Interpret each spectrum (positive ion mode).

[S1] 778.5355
81.0701 Th / 2
86.0966 Th / 23 C5H12N+
93.0701 Th / 2
95.0855 Th / 3
124.9999 Th / 4
146.9820 Th / 29 C2H5NaO4P+
184.0736 Th / 100
Call: Ion formula C42H78NNaO8P+; adduct and structure open. Observed at 11.8 min.

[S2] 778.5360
57.0705 Th / 3
60.0815 Th / 2
71.0735 Th / 2
79.0546 Th / 3
81.0701 Th / 4
83.0856 Th / 2
86.0966 Th / 35 C5H12N+
91.8875 Th / 3
93.0700 Th / 3
95.0860 Th / 3
124.9999 Th / 7
146.9820 Th / 44 C2H5NaO4P+
184.0736 Th / 100
595.4692 Th / 4
Call: Ion formula C42H78NNaO8P+; adduct and structure open. Class: Glycerophospholipids. Observed at 11.9 min.

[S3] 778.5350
57.0705 Th / 3
67.0547 Th / 3
69.0703 Th / 2
81.0702 Th / 4 C6H9+
83.0857 Th / 3
86.0966 Th / 36 C5H12N+
91.0546 Th / 3
93.0701 Th / 3
95.0855 Th / 4
121.1015 Th / 3
125.0002 Th / 5
146.9820 Th / 45 C2H5NaO4P+
184.0736 Th / 100
595.4707 Th / 3
Call: Ion formula C42H78NNaO8P+; adduct and structure open. Class: Glycerophospholipids. Observed at 12.0 min.

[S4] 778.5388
57.0705 Th / 4
67.0547 Th / 3
71.0732 Th / 4
79.0546 Th / 5 C6H7+
86.0966 Th / 44 C5H12N+
93.0701 Th / 3
109.1011 Th / 4
125.0001 Th / 4
146.9819 Th / 59 C2H5NaO4P+
184.0735 Th / 100
189.9992 Th / 3
302.0499 Th / 3
595.4663 Th / 4
752.9522 Th / 4
Call: Ion formula C42H78NNaO8P+; adduct and structure open. Observed at 12.1 min.

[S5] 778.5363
60.9498 Th / 4
79.0546 Th / 4
80.0098 Th / 4
81.0702 Th / 8 C6H9+
86.0966 Th / 52 C5H12N+
95.0858 Th / 7 C7H11+
107.0861 Th / 5 C8H11+
124.9998 Th / 4
146.9818 Th / 71 C2H5NaO4P+
171.8205 Th / 4
184.0734 Th / 100
267.2600 Th / 4
Call: Ion formula C42H78NNaO8P+; adduct and structure open. Class: Glycerophospholipids. Observed at 12.1 min.

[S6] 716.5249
55.0548 Th / 10 C4H7+
57.0704 Th / 14 C4H9+
67.0546 Th / 18 C5H7+
69.0703 Th / 21 C5H9+
81.0701 Th / 29 C6H9+
83.0859 Th / 21 C6H11+
95.0855 Th / 30 C7H11+
97.1014 Th / 10 C7H13+
107.0857 Th / 11 C8H11+
109.1015 Th / 12 C8H13+
121.1012 Th / 17 C9H13+
135.1170 Th / 19 C10H15+
184.0734 Th / 100 C5H15NO4P+
575.5051 Th / 36 C37H67O4+
Call: Ion formula C39H75NO8P+; adduct and structure open. Observed at 12.1 min.

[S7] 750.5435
67.0546 Th / 57 C5H7+
79.0545 Th / 46 C6H7+
81.0701 Th / 63 C6H9+
91.0543 Th / 50 C7H7+
93.0699 Th / 52 C7H9+
95.0857 Th / 50 C7H11+
105.0699 Th / 34 C8H9+
107.0858 Th / 26 C8H11+
119.0858 Th / 41 C9H11+
133.1013 Th / 27 C10H13+
361.2741 Th / 85 C23H37O3+
364.2600 Th / 32
387.2894 Th / 100 C25H39O3+
390.2766 Th / 42 C20H41NO4P+
Call: Ion formula C43H77NO7P+; adduct and structure open. Class: Glycerophospholipids. Observed at 12.3 min.

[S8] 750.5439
67.0546 Th / 42 C5H7+
79.0546 Th / 38 C6H7+
81.0701 Th / 42 C6H9+
91.0544 Th / 36 C7H7+
93.0701 Th / 35 C7H9+
95.0856 Th / 46 C7H11+
105.0699 Th / 25 C8H9+
107.0857 Th / 25 C8H11+
119.0855 Th / 30 C9H11+
121.1012 Th / 24 C9H13+
361.2741 Th / 64 C23H37O3+
364.2613 Th / 33 C18H39NO4P+
387.2894 Th / 100 C25H39O3+
390.2771 Th / 26 C20H41NO4P+
Call: Ion formula C43H77NO7P+; adduct and structure open. Observed at 12.3 min.

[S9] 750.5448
67.0546 Th / 48 C5H7+
79.0545 Th / 37 C6H7+
81.0701 Th / 40 C6H9+
91.0545 Th / 45 C7H7+
93.0700 Th / 44 C7H9+
95.0856 Th / 51 C7H11+
105.0701 Th / 24 C8H9+
107.0857 Th / 22 C8H11+
109.1016 Th / 22 C8H13+
119.0856 Th / 36 C9H11+
121.1013 Th / 23 C9H13+
361.2734 Th / 32 C23H37O3+
364.2607 Th / 36 C18H39NO4P+
387.2899 Th / 100 C25H39O3+
Call: C43H76NO7P, [M+H]+: PE O-38:6 or an isomer (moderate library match). Only the total of carbons and double bonds is known. Observed at 12.5 min.

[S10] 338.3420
57.0705 Th / 30 C4H9+
69.0702 Th / 43 C5H9+
71.0859 Th / 26 C5H11+
81.0701 Th / 33 C6H9+
83.0857 Th / 39 C6H11+
95.0857 Th / 29 C7H11+
97.1014 Th / 45 C7H13+
109.1012 Th / 25 C8H13+
111.1171 Th / 24 C8H15+
121.1012 Th / 24 C9H13+
135.1169 Th / 24 C10H15+
303.3051 Th / 29 C22H39+ loss of H2O + NH3
321.3142 Th / 36
338.3423 Th / 100 C22H44NO+ (precursor)
Call: [M+H]+ of FA 22:1 amide, C22H43NO; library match, given at the level the spectrum supports. The chain is known only by its carbons and double bonds. Observed at 12.9 min.

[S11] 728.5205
57.0705 Th / 12 C4H9+
71.0733 Th / 3
71.0859 Th / 9 C5H11+
81.0701 Th / 6 C6H9+
83.0856 Th / 3 C6H11+
85.1015 Th / 5 C6H13+
86.0966 Th / 42 C5H12N+
95.0857 Th / 9 C7H11+
109.1013 Th / 6 C8H13+
123.1169 Th / 3 C9H15+
146.9820 Th / 100 C2H5NaO4P+
184.0736 Th / 19
523.4713 Th / 6
545.4536 Th / 7 C33H62NaO4+
Call: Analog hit: PC 28:0 | [M+Na]+ | delta +28.0313 | +C2H4. Ion C38H76NNaO8P+, neutral C38H76NO8P. Suggests C2H4 more (chain two carbons longer, or two methyls). Observed at 13.2 min.

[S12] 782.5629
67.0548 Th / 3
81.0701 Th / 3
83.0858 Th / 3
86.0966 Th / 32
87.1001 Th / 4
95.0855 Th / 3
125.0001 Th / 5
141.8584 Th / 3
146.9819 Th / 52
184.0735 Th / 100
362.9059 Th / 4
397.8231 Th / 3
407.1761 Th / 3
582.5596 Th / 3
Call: Not annotated. Observed at 13.7 min.

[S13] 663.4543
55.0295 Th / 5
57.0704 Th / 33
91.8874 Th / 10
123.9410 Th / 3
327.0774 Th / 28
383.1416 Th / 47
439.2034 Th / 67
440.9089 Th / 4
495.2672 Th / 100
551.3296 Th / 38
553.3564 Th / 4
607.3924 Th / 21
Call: Not annotated. Observed at 13.8 min.

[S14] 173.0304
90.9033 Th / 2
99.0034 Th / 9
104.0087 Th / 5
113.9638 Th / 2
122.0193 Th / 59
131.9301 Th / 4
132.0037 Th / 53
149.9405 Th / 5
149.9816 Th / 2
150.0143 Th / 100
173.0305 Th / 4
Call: No annotation. Observed at 14.5 min.

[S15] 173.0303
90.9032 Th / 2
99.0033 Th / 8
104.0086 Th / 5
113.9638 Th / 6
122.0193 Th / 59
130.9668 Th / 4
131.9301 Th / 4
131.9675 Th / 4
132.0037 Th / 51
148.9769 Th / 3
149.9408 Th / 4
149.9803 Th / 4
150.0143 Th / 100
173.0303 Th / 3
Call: Unknown. Observed at 14.8 min.

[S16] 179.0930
68.0499 Th / 4
69.0452 Th / 4 C3H5N2+
95.0605 Th / 20 C5H7N2+ loss of C3H4N2O
96.0557 Th / 5 C4H6N3+ loss of C4H5NO
110.0714 Th / 3
120.0558 Th / 6 C6H6N3+ loss of C2H5NO
137.0823 Th / 100 C6H9N4+ loss of C2H2O
179.0930 Th / 18 C8H11N4O+ (precursor)
Call: Ion formula C8H11N4O+; adduct and structure open. Observed at 15.1 min.

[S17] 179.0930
68.0499 Th / 4
69.0452 Th / 4 C3H5N2+
95.0605 Th / 22 C5H7N2+ loss of C3H4N2O
96.0556 Th / 3
110.0715 Th / 2
120.0558 Th / 5 C6H6N3+ loss of C2H5NO
137.0824 Th / 100 C6H9N4+ loss of C2H2O
179.0930 Th / 17 C8H11N4O+ (precursor)
Call: Ion formula C8H11N4O+; adduct and structure open. Observed at 15.2 min.

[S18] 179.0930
68.0500 Th / 3
69.0452 Th / 3
95.0606 Th / 18 C5H7N2+ loss of C3H4N2O
96.0557 Th / 3
110.0716 Th / 2
120.0555 Th / 4 C6H6N3+ loss of C2H5NO
137.0824 Th / 100 C6H9N4+ loss of C2H2O
161.0827 Th / 2
179.0931 Th / 18 C8H11N4O+ (precursor)
Call: Ion formula C8H11N4O+; adduct and structure open. Observed at 15.3 min.

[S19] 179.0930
68.0499 Th / 4
69.0451 Th / 2
95.0605 Th / 21 C5H7N2+ loss of C3H4N2O
120.0558 Th / 4
137.0824 Th / 100 C6H9N4+ loss of C2H2O
161.0832 Th / 2
179.0930 Th / 16 C8H11N4O+ (precursor)
Call: Ion formula C8H11N4O+; adduct and structure open. Observed at 15.4 min.

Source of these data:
Species: Mus musculus
MS platform: Q Exactive
Study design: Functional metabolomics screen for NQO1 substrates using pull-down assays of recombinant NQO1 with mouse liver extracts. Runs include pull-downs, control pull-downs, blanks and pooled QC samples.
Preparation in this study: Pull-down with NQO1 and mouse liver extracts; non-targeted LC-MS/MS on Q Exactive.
Material: liver extract
Study: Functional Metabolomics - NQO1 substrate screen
